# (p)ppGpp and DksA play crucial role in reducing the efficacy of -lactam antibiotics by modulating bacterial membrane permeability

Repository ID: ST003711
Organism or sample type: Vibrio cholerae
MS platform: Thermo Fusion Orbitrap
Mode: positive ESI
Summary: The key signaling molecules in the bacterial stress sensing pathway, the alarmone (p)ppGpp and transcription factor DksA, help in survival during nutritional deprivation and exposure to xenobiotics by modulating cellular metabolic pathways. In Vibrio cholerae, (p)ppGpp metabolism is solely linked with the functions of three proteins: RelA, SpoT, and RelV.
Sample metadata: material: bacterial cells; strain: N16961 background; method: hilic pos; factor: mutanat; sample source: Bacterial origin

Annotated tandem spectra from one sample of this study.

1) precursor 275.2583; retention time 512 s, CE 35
	m/z:57.070, height:34, ion:C4H9+
	m/z:59.050, height:100, ion:C3H7O+
	m/z:69.070, height:5, ion:C5H9+
	m/z:71.086, height:61, ion:C5H11+
	m/z:83.086, height:2
	m/z:85.102, height:53, ion:C6H13+
	m/z:97.102, height:2
	m/z:117.092, height:7, ion:C6H13O2+
	m/z:135.102, height:3
	m/z:176.876, height:2
ID: Likely formula C16H34O3 ([M+H]+, ion C16H35O3+). (p = 0.99).
Candidates for C16H34O3 [M+H]+, with the chance of each: 1-(1-decoxypropan-2-yloxy)propan-2-ol, CCCCCCCCCCOCC(C)OCC(C)O 11% | CC(C)CCCC(C)CCOCC(C)OCC(C)O (in silico) 8% | something else 81%

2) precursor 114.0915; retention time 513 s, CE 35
	m/z:55.018, height:2, ion:C3H3O+ (loss of C3H9N)
	m/z:55.055, height:3, ion:C4H7+ (loss of C2H5NO)
	m/z:67.055, height:2, ion:C5H7+ (loss of CH5NO)
	m/z:68.050, height:2, ion:C4H6N+ (loss of C2H6O)
	m/z:69.070, height:13, ion:C5H9+ (loss of CH3NO)
	m/z:79.055, height:15, ion:C6H7+ (loss of H2O + NH3)
	m/z:95.049, height:1
	m/z:96.081, height:8, ion:C6H10N+ (loss of H2O)
	m/z:97.065, height:3, ion:C6H9O+ (loss of NH3)
	m/z:114.092, height:100, ion:C6H12NO+ (precursor)
ID: The ion is C6H12NO+. (p = 1.00)

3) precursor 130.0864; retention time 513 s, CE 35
	m/z:56.050, height:2
	m/z:60.056, height:4
	m/z:70.066, height:100, ion:C4H8N+ (loss of C2H4O2)
	m/z:71.050, height:9, ion:C4H7O+ (loss of C2H5NO)
	m/z:84.081, height:21, ion:C5H10N+ (loss of CH2O2)
	m/z:112.087, height:7
	m/z:130.087, height:5, ion:C6H12NO2+ (precursor)
ID: The ion is C6H12NO2+. (p = 1.00)

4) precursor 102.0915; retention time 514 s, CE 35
	m/z:57.034, height:11, ion:C3H5O+ (loss of C2H7N)
	m/z:57.070, height:28, ion:C4H9+ (loss of CH3NO)
	m/z:60.045, height:25, ion:C2H6NO+ (loss of C3H6)
	m/z:61.029, height:25
	m/z:62.906, height:6
	m/z:67.055, height:38, ion:C5H7+ (loss of H2O + NH3)
	m/z:74.060, height:6, ion:C3H8NO+ (loss of C2H4)
	m/z:84.081, height:22, ion:C5H10N+ (loss of H2O)
	m/z:85.065, height:100, ion:C5H9O+ (loss of NH3)
	m/z:102.092, height:31, ion:C5H12NO+ (precursor)
ID: The ion is C5H12NO+. (p = 1.00)

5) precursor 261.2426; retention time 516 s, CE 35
	m/z:57.070, height:38, ion:C4H9+
	m/z:59.050, height:100, ion:C3H7O+
	m/z:71.086, height:32, ion:C5H11+
	m/z:85.102, height:20, ion:C6H13+
	m/z:103.076, height:34, ion:C5H11O2+
	m/z:112.896, height:4
	m/z:137.884, height:2
	m/z:160.902, height:4
	m/z:161.876, height:3
	m/z:206.843, height:2
ID: Likely formula C15H32O3 ([M+H]+, ion C15H33O3+). (p = 0.97).
Candidates for C15H32O3 [M+H]+, with the chance of each: 1-[2-(2-methoxyethoxy)ethoxy]decane, CCCCCCCCCCOCCOCCOC 45% | something else 55%

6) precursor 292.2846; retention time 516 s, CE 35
	m/z:57.034, height:3
	m/z:57.070, height:44, ion:C4H9+
	m/z:59.050, height:100, ion:C3H7O+
	m/z:71.086, height:46, ion:C5H11+
	m/z:83.086, height:3
	m/z:85.102, height:41, ion:C6H13+
	m/z:99.117, height:4
	m/z:117.092, height:12, ion:C6H13O2+
	m/z:135.102, height:7, ion:C6H15O3+
	m/z:160.902, height:3
ID: Likely formula C16H34O3 ([M+NH4]+, ion C16H38NO3+). (p = 0.95)

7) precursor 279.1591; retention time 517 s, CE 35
	m/z:57.070, height:27, ion:C4H9+
	m/z:59.050, height:43, ion:C3H7O+
	m/z:71.086, height:13, ion:C5H11+
	m/z:85.101, height:11, ion:C6H13+
	m/z:103.076, height:26, ion:C5H11O2+
	m/z:104.079, height:8
	m/z:121.029, height:7, ion:C7H5O2+
	m/z:121.086, height:8, ion:C5H13O3+
	m/z:149.024, height:100, ion:C8H5O3+
	m/z:219.058, height:17
ID: The ion is C16H23O4+. Class: Benzene and substituted derivatives. (p = 1.00).
Candidates for C16H22O4 [M+H]+, with the chance of each: Dibutyl phthalate, CCCCOC(=O)c1ccccc1C(=O)OCCCC 30% | Octyl hydrogen phthalate, CCCCCCCCOC(=O)c1ccccc1C(=O)O 6% | Diisobutyl phthalate, CC(C)COC(=O)c1ccccc1C(=O)OCC(C)C 6% | something else 58%

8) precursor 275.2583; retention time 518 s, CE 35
	m/z:57.070, height:34, ion:C4H9+
	m/z:59.050, height:100, ion:C3H7O+
	m/z:69.070, height:5, ion:C5H9+
	m/z:71.086, height:62, ion:C5H11+
	m/z:83.086, height:3
	m/z:85.102, height:52, ion:C6H13+
	m/z:117.091, height:7, ion:C6H13O2+
	m/z:135.102, height:2
	m/z:176.875, height:2
	m/z:185.029, height:1
ID: Likely formula C16H34O3 ([M+H]+, ion C16H35O3+). (p = 0.99).
Candidates for C16H34O3 [M+H]+, with the chance of each: 1-(1-decoxypropan-2-yloxy)propan-2-ol, CCCCCCCCCCOCC(C)OCC(C)O 11% | CC(C)CCCC(C)CCOCC(C)OCC(C)O (in silico) 8% | something else 81%

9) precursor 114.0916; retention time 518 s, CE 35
	m/z:55.018, height:3, ion:C3H3O+ (loss of C3H9N)
	m/z:55.055, height:6, ion:C4H7+ (loss of C2H5NO)
	m/z:67.055, height:2, ion:C5H7+ (loss of CH5NO)
	m/z:68.050, height:2, ion:C4H6N+ (loss of C2H6O)
	m/z:69.070, height:13, ion:C5H9+ (loss of CH3NO)
	m/z:72.081, height:2, ion:C4H10N+ (loss of C2H2O)
	m/z:79.055, height:15, ion:C6H7+ (loss of H2O + NH3)
	m/z:96.081, height:9, ion:C6H10N+ (loss of H2O)
	m/z:97.065, height:3, ion:C6H9O+ (loss of NH3)
	m/z:114.092, height:100, ion:C6H12NO+ (precursor)
ID: The ion is C6H12NO+. (p = 1.00)

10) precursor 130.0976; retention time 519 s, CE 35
	m/z:60.056, height:2
	m/z:70.066, height:100, ion:C4H8N+ (loss of CH4N2O)
	m/z:71.050, height:9, ion:C4H7O+ (loss of CH5N3)
	m/z:84.081, height:4
	m/z:112.087, height:7, ion:C5H10N3+ (loss of H2O)
	m/z:130.098, height:6, ion:C5H12N3O+ (precursor)
ID: The ion is C5H12N3O+. Possibly formed in the source. (p = 1.00)

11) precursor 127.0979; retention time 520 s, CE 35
	m/z:60.056, height:8
	m/z:68.050, height:50, ion:C4H6N+ (loss of CH5N3)
	m/z:74.057, height:5
	m/z:84.081, height:10
	m/z:85.077, height:100, ion:C4H9N2+ (loss of CH2N2)
	m/z:110.072, height:29, ion:C5H8N3+ (loss of NH3)
	m/z:127.099, height:44, ion:C5H11N4+ (precursor)
ID: Likely formula C5H10N4 ([M+H]+, ion C5H11N4+). (p = 0.86).
Candidates for C5H10N4 [M+H]+, with the chance of each: 2-(3-cyanopropyl)guanidine, N#CCCCN=C(N)N 32% | 5-methyl-4,5-dihydropyrimidine-2,6-diamine, CC1CN=C(N)N=C1N 5% | 5,5-dimethyl-2H-1,2,4-triazin-3-amine, CC1(C)C=NNC(N)=N1 4% | N=C(N)N1CCCC1=N (in silico) 3% | something else 56%

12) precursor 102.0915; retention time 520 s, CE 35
	m/z:57.070, height:30, ion:C4H9+ (loss of CH3NO)
	m/z:60.045, height:59, ion:C2H6NO+ (loss of C3H6)
	m/z:61.029, height:34
	m/z:61.050, height:17
	m/z:67.055, height:42, ion:C5H7+ (loss of H2O + NH3)
	m/z:80.946, height:15
	m/z:84.081, height:19, ion:C5H10N+ (loss of H2O)
	m/z:85.065, height:100, ion:C5H9O+ (loss of NH3)
	m/z:102.092, height:44, ion:C5H12NO+ (precursor)
ID: The ion is C5H12NO+. (p = 1.00)

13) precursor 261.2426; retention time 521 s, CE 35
	m/z:51.006, height:3
	m/z:57.070, height:29, ion:C4H9+
	m/z:59.050, height:100, ion:C3H7O+
	m/z:71.086, height:44, ion:C5H11+
	m/z:85.102, height:26, ion:C6H13+
	m/z:103.076, height:44, ion:C5H11O2+
	m/z:126.113, height:4
	m/z:160.902, height:7
	m/z:180.110, height:3
	m/z:187.824, height:3
ID: Likely formula C15H32O3 ([M+H]+, ion C15H33O3+). Class: Organooxygen compounds. (p = 0.96).
Candidates for C15H32O3 [M+H]+, with the chance of each: 1-[2-(2-methoxyethoxy)ethoxy]decane, CCCCCCCCCCOCCOCCOC 45% | something else 55%

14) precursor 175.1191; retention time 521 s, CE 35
	m/z:60.056, height:30
	m/z:70.066, height:100, ion:C4H8N+
	m/z:71.050, height:2, ion:C4H7O+
	m/z:72.081, height:4, ion:C4H10N+
	m/z:100.076, height:1
	m/z:112.088, height:2, ion:C5H10N3+ (loss of CH5NO2)
	m/z:116.071, height:16, ion:C5H10NO2+ (piece *CCCC(N)C(=O)O)
	m/z:130.098, height:7, ion:C5H12N3O+ (loss of CH3NO)
	m/z:158.093, height:6, ion:C6H12N3O2+ (loss of NH3)
	m/z:175.120, height:18, ion:C6H15N4O2+ (precursor)
ID: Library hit: Arginine; C6H14N4O2; [M+H]+; N=C(N)NCCCC(N)C(=O)O. Belongs to Organic acids and derivatives / Carboxylic acids and derivatives.

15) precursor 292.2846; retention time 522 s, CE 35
	m/z:57.034, height:2
	m/z:57.070, height:43, ion:C4H9+
	m/z:59.050, height:100, ion:C3H7O+
	m/z:69.070, height:4
	m/z:71.086, height:49, ion:C5H11+
	m/z:85.102, height:40, ion:C6H13+
	m/z:117.092, height:11, ion:C6H13O2+
	m/z:135.102, height:7, ion:C6H15O3+
	m/z:160.902, height:3
	m/z:176.876, height:3
ID: Likely formula C16H34O3 ([M+NH4]+, ion C16H38NO3+). (p = 0.95)

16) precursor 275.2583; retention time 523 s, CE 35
	m/z:57.070, height:29, ion:C4H9+
	m/z:59.050, height:100, ion:C3H7O+
	m/z:69.070, height:5, ion:C5H9+
	m/z:71.086, height:60, ion:C5H11+
	m/z:83.086, height:3
	m/z:85.102, height:47, ion:C6H13+
	m/z:117.092, height:7, ion:C6H13O2+
	m/z:125.857, height:1
	m/z:135.102, height:2
	m/z:194.211, height:1
ID: Likely formula C16H34O3 ([M+H]+, ion C16H35O3+). (p = 0.99).
Candidates for C16H34O3 [M+H]+, with the chance of each: 1-(1-decoxypropan-2-yloxy)propan-2-ol, CCCCCCCCCCOCC(C)OCC(C)O 11% | CC(C)CCCC(C)CCOCC(C)OCC(C)O (in silico) 8% | something else 81%

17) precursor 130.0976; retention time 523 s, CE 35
	m/z:60.056, height:3
	m/z:70.066, height:100, ion:C4H8N+ (loss of CH4N2O)
	m/z:71.049, height:5, ion:C4H7O+ (loss of CH5N3)
	m/z:84.081, height:4
	m/z:112.088, height:5, ion:C5H10N3+ (loss of H2O)
	m/z:116.909, height:1
	m/z:130.098, height:6, ion:C5H12N3O+ (precursor)
ID: The ion is C5H12N3O+. Possibly formed in the source. (p = 1.00)

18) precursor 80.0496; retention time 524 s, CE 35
	m/z:53.039, height:11, ion:C4H5+ (loss of HCN)
	m/z:60.064, height:2
	m/z:75.926, height:2
	m/z:76.019, height:2
	m/z:80.050, height:100, ion:C5H6N+ (precursor)
ID: The ion is C5H6N+. (p = 1.00)

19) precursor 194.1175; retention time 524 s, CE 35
	m/z:58.066, height:27, ion:C3H8N+
	m/z:59.049, height:39, ion:C3H7O+
	m/z:65.961, height:12
	m/z:65.968, height:11
	m/z:81.021, height:14, ion:C4H3NO+•
	m/z:86.864, height:12
	m/z:107.050, height:53, ion:C7H7O+ (loss of C4H9NO)
	m/z:135.045, height:100, ion:C8H7O2+ (loss of C3H9N)
	m/z:171.212, height:12
	m/z:194.119, height:80, ion:C11H16NO2+ (precursor)
ID: The ion is C11H16NO2+. (p = 1.00).
Candidates for C11H16NO2 [M]+, with the chance of each: (4-carboxyphenyl)methyl-trimethylazanium, C[N+](C)(C)Cc1ccc(C(=O)O)cc1 33% | something else 67%

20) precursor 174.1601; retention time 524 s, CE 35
	m/z:58.065, height:18, ion:C3H8N+
	m/z:59.939, height:9
	m/z:72.922, height:8
	m/z:100.076, height:100, ion:C5H10NO+ (loss of C3H10N2)
	m/z:149.988, height:9
	m/z:149.995, height:9
	m/z:154.086, height:8
	m/z:157.134, height:13, ion:C8H17N2O+ (loss of NH3)
	m/z:174.160, height:17, ion:C8H20N3O+ (precursor)
ID: Likely formula C8H19N3O ([M+H]+, ion C8H20N3O+). Class: Carboxylic acids and derivatives. (p = 0.96).
Candidates for C8H19N3O [M+H]+, with the chance of each: N-[3-(3-aminopropylamino)propyl]acetamide, CC(=O)NCCCNCCCN 62% | something else 38%

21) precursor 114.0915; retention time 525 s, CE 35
	m/z:55.055, height:1, ion:C4H7+ (loss of C2H5NO)
	m/z:67.055, height:2, ion:C5H7+ (loss of CH5NO)
	m/z:68.050, height:1, ion:C4H6N+ (loss of C2H6O)
	m/z:69.070, height:12, ion:C5H9+ (loss of CH3NO)
	m/z:72.081, height:1, ion:C4H10N+ (loss of C2H2O)
	m/z:79.055, height:12, ion:C6H7+ (loss of H2O + NH3)
	m/z:95.049, height:2
	m/z:96.081, height:8, ion:C6H10N+ (loss of H2O)
	m/z:97.065, height:3, ion:C6H9O+ (loss of NH3)
	m/z:114.092, height:100, ion:C6H12NO+ (precursor)
ID: The ion is C6H12NO+. (p = 1.00)

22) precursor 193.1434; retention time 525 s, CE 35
	m/z:57.034, height:5, ion:C3H5O+
	m/z:59.050, height:100, ion:C3H7O+
	m/z:97.992, height:4
ID: The ion is C9H21O4+. (p = 0.98).
Candidates for C9H20O4 [M+H]+, with the chance of each: 2-[2-(2-hydroxypropoxy)propoxy]propan-1-ol, CC(O)COC(C)COC(C)CO 30% | CC(CO)OCCCOCCCO (in silico) 3% | something else 67%

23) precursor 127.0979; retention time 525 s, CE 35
	m/z:52.933, height:13
	m/z:57.072, height:13
	m/z:61.074, height:13
	m/z:68.050, height:45, ion:C4H6N+ (loss of CH5N3)
	m/z:84.081, height:40
	m/z:85.076, height:100, ion:C4H9N2+ (loss of CH2N2)
	m/z:110.072, height:40, ion:C5H8N3+ (loss of NH3)
	m/z:127.098, height:41, ion:C5H11N4+ (precursor)
ID: Likely formula C5H10N4 ([M+H]+, ion C5H11N4+). (p = 0.85).
Candidates for C5H10N4 [M+H]+, with the chance of each: 2-(3-cyanopropyl)guanidine, N#CCCCN=C(N)N 32% | 5-methyl-4,5-dihydropyrimidine-2,6-diamine, CC1CN=C(N)N=C1N 5% | 5,5-dimethyl-2H-1,2,4-triazin-3-amine, CC1(C)C=NNC(N)=N1 4% | N=C(N)N1CCCC1=N (in silico) 3% | something else 56%

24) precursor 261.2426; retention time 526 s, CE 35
	m/z:57.070, height:26, ion:C4H9+
	m/z:59.050, height:100, ion:C3H7O+
	m/z:71.086, height:38, ion:C5H11+
	m/z:75.106, height:4
	m/z:83.086, height:4
	m/z:85.102, height:35, ion:C6H13+
	m/z:103.076, height:48, ion:C5H11O2+
	m/z:112.896, height:8
	m/z:121.086, height:4, ion:C5H13O3+
	m/z:207.196, height:4
ID: Likely formula C15H32O3 ([M+H]+, ion C15H33O3+). Class: Organooxygen compounds. (p = 0.97).
Candidates for C15H32O3 [M+H]+, with the chance of each: 1-[2-(2-methoxyethoxy)ethoxy]decane, CCCCCCCCCCOCCOCCOC 45% | something else 55%

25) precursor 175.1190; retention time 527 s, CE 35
	m/z:60.056, height:29
	m/z:70.066, height:100, ion:C4H8N+
	m/z:71.049, height:5, ion:C4H7O+
	m/z:72.081, height:7, ion:C4H10N+
	m/z:78.948, height:2
	m/z:100.076, height:4
	m/z:116.071, height:14, ion:C5H10NO2+ (piece *CCCC(N)C(=O)O)
	m/z:130.098, height:4, ion:C5H12N3O+ (loss of CH3NO)
	m/z:158.093, height:3, ion:C6H12N3O2+ (loss of NH3)
	m/z:175.120, height:18, ion:C6H15N4O2+ (precursor)
ID: [M+H]+, C6H14N4O2, N=C(N)NCCCC(N)C(=O)O, Arginine [level 2]. (Organic acids and derivatives > Carboxylic acids and derivatives)

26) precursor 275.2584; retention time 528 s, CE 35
	m/z:57.070, height:34, ion:C4H9+
	m/z:59.050, height:100, ion:C3H7O+
	m/z:69.070, height:6, ion:C5H9+
	m/z:71.086, height:67, ion:C5H11+
	m/z:83.086, height:3
	m/z:85.102, height:56, ion:C6H13+
	m/z:97.102, height:3
	m/z:99.117, height:2
	m/z:117.092, height:7, ion:C6H13O2+
	m/z:176.876, height:1
ID: Likely formula C16H34O3 ([M+H]+, ion C16H35O3+). (p = 0.99).
Candidates for C16H34O3 [M+H]+, with the chance of each: 1-(1-decoxypropan-2-yloxy)propan-2-ol, CCCCCCCCCCOCC(C)OCC(C)O 11% | CC(C)CCCC(C)CCOCC(C)OCC(C)O (in silico) 8% | something else 81%

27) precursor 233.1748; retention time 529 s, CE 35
	m/z:57.034, height:100, ion:C3H5O+
	m/z:59.050, height:32, ion:C3H7O+
	m/z:71.047, height:6
	m/z:130.925, height:7
	m/z:195.067, height:6
	m/z:201.806, height:7
	m/z:221.003, height:7
	m/z:225.267, height:6
	m/z:228.850, height:8
ID: The ion is C12H25O4+. (p = 0.94)

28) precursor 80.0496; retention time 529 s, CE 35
	m/z:53.039, height:9, ion:C4H5+ (loss of HCN)
	m/z:68.931, height:2
	m/z:68.960, height:2
	m/z:80.050, height:100, ion:C5H6N+ (precursor)
ID: The ion is C5H6N+. (p = 1.00)

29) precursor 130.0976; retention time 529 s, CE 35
	m/z:50.915, height:2
	m/z:70.066, height:100, ion:C4H8N+ (loss of CH4N2O)
	m/z:71.049, height:4, ion:C4H7O+ (loss of CH5N3)
	m/z:84.081, height:6
	m/z:99.019, height:2
	m/z:112.087, height:10, ion:C5H10N3+ (loss of H2O)
	m/z:130.098, height:6, ion:C5H12N3O+ (precursor)
ID: The ion is C5H12N3O+. Possibly formed in the source. (p = 1.00)

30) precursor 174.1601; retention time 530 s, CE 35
	m/z:55.893, height:9
	m/z:58.065, height:10, ion:C3H8N+
	m/z:64.945, height:8
	m/z:100.076, height:100, ion:C5H10NO+ (loss of C3H10N2)
	m/z:116.020, height:9
	m/z:157.134, height:11, ion:C8H17N2O+ (loss of NH3)
	m/z:174.161, height:20, ion:C8H20N3O+ (precursor)
ID: Likely formula C8H19N3O ([M+H]+, ion C8H20N3O+). Class: Carboxylic acids and derivatives. (p = 0.97).
Candidates for C8H19N3O [M+H]+, with the chance of each: N-[3-(3-aminopropylamino)propyl]acetamide, CC(=O)NCCCNCCCN 63% | something else 37%

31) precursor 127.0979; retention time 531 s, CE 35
	m/z:68.050, height:67, ion:C4H6N+ (loss of CH5N3)
	m/z:79.870, height:23
	m/z:81.904, height:25
	m/z:84.081, height:38
	m/z:85.076, height:100, ion:C4H9N2+ (loss of CH2N2)
	m/z:91.107, height:31
	m/z:110.072, height:40, ion:C5H8N3+ (loss of NH3)
	m/z:127.098, height:35, ion:C5H11N4+ (precursor)
ID: Likely formula C5H10N4 ([M+H]+, ion C5H11N4+). (p = 0.84).
Candidates for C5H10N4 [M+H]+, with the chance of each: 2-(3-cyanopropyl)guanidine, N#CCCCN=C(N)N 32% | 5-methyl-4,5-dihydropyrimidine-2,6-diamine, CC1CN=C(N)N=C1N 5% | 5,5-dimethyl-2H-1,2,4-triazin-3-amine, CC1(C)C=NNC(N)=N1 4% | N=C(N)N1CCCC1=N (in silico) 3% | something else 56%

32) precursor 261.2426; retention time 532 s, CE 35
	m/z:57.070, height:27, ion:C4H9+
	m/z:59.050, height:100, ion:C3H7O+
	m/z:71.086, height:39, ion:C5H11+
	m/z:85.102, height:30, ion:C6H13+
	m/z:103.076, height:45, ion:C5H11O2+
	m/z:112.896, height:5
	m/z:144.928, height:6
	m/z:160.902, height:9
	m/z:176.875, height:4
	m/z:243.028, height:4
ID: Likely formula C15H32O3 ([M+H]+, ion C15H33O3+). Class: Organooxygen compounds. (p = 0.97).
Candidates for C15H32O3 [M+H]+, with the chance of each: 1-[2-(2-methoxyethoxy)ethoxy]decane, CCCCCCCCCCOCCOCCOC 45% | something else 55%

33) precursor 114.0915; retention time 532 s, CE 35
	m/z:55.018, height:2, ion:C3H3O+ (loss of C3H9N)
	m/z:55.055, height:6, ion:C4H7+ (loss of C2H5NO)
	m/z:67.055, height:2, ion:C5H7+ (loss of CH5NO)
	m/z:69.070, height:13, ion:C5H9+ (loss of CH3NO)
	m/z:70.066, height:1, ion:C4H8N+ (loss of C2H4O)
	m/z:77.039, height:2
	m/z:79.055, height:16, ion:C6H7+ (loss of H2O + NH3)
	m/z:96.081, height:10, ion:C6H10N+ (loss of H2O)
	m/z:97.065, height:2, ion:C6H9O+ (loss of NH3)
	m/z:114.092, height:100, ion:C6H12NO+ (precursor)
ID: The ion is C6H12NO+. (p = 1.00)

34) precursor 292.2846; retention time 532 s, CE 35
	m/z:57.070, height:46, ion:C4H9+
	m/z:59.050, height:100, ion:C3H7O+
	m/z:69.070, height:4
	m/z:71.086, height:52, ion:C5H11+
	m/z:85.102, height:45, ion:C6H13+
	m/z:112.896, height:3
	m/z:117.092, height:14, ion:C6H13O2+
	m/z:135.102, height:8, ion:C6H15O3+
	m/z:160.902, height:4
	m/z:176.876, height:3
ID: Likely formula C16H34O3 ([M+NH4]+, ion C16H38NO3+). (p = 0.95)

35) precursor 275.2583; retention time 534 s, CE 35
	m/z:57.034, height:1
	m/z:57.070, height:34, ion:C4H9+
	m/z:59.050, height:100, ion:C3H7O+
	m/z:69.070, height:4, ion:C5H9+
	m/z:71.086, height:64, ion:C5H11+
	m/z:83.086, height:2
	m/z:85.102, height:53, ion:C6H13+
	m/z:117.091, height:5, ion:C6H13O2+
	m/z:135.102, height:3
	m/z:176.892, height:1
ID: Likely formula C16H34O3 ([M+H]+, ion C16H35O3+). (p = 0.99).
Candidates for C16H34O3 [M+H]+, with the chance of each: 1-(1-decoxypropan-2-yloxy)propan-2-ol, CCCCCCCCCCOCC(C)OCC(C)O 11% | CC(C)CCCC(C)CCOCC(C)OCC(C)O (in silico) 8% | something else 81%

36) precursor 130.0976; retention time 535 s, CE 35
	m/z:61.092, height:4
	m/z:70.066, height:100, ion:C4H8N+ (loss of CH4N2O)
	m/z:84.081, height:6
	m/z:130.098, height:7, ion:C5H12N3O+ (precursor)
ID: The ion is C5H12N3O+. Possibly formed in the source. (p = 0.99)

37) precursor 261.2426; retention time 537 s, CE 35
	m/z:57.070, height:23, ion:C4H9+
	m/z:59.050, height:100, ion:C3H7O+
	m/z:61.935, height:5
	m/z:71.086, height:40, ion:C5H11+
	m/z:85.102, height:33, ion:C6H13+
	m/z:103.076, height:57, ion:C5H11O2+
	m/z:112.896, height:9
	m/z:121.086, height:5, ion:C5H13O3+
	m/z:149.872, height:4
	m/z:160.902, height:6
ID: Likely formula C15H32O3 ([M+H]+, ion C15H33O3+). Class: Organooxygen compounds. (p = 0.97).
Candidates for C15H32O3 [M+H]+, with the chance of each: 1-[2-(2-methoxyethoxy)ethoxy]decane, CCCCCCCCCCOCCOCCOC 45% | something else 55%

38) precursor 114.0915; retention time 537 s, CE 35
	m/z:55.055, height:5, ion:C4H7+ (loss of C2H5NO)
	m/z:67.055, height:2, ion:C5H7+ (loss of CH5NO)
	m/z:68.050, height:2, ion:C4H6N+ (loss of C2H6O)
	m/z:69.070, height:13, ion:C5H9+ (loss of CH3NO)
	m/z:71.086, height:2, ion:C5H11+ (loss of HNCO)
	m/z:72.081, height:1, ion:C4H10N+ (loss of C2H2O)
	m/z:79.055, height:12, ion:C6H7+ (loss of H2O + NH3)
	m/z:96.081, height:9, ion:C6H10N+ (loss of H2O)
	m/z:97.065, height:3, ion:C6H9O+ (loss of NH3)
	m/z:114.092, height:100, ion:C6H12NO+ (precursor)
ID: The ion is C6H12NO+. (p = 1.00)
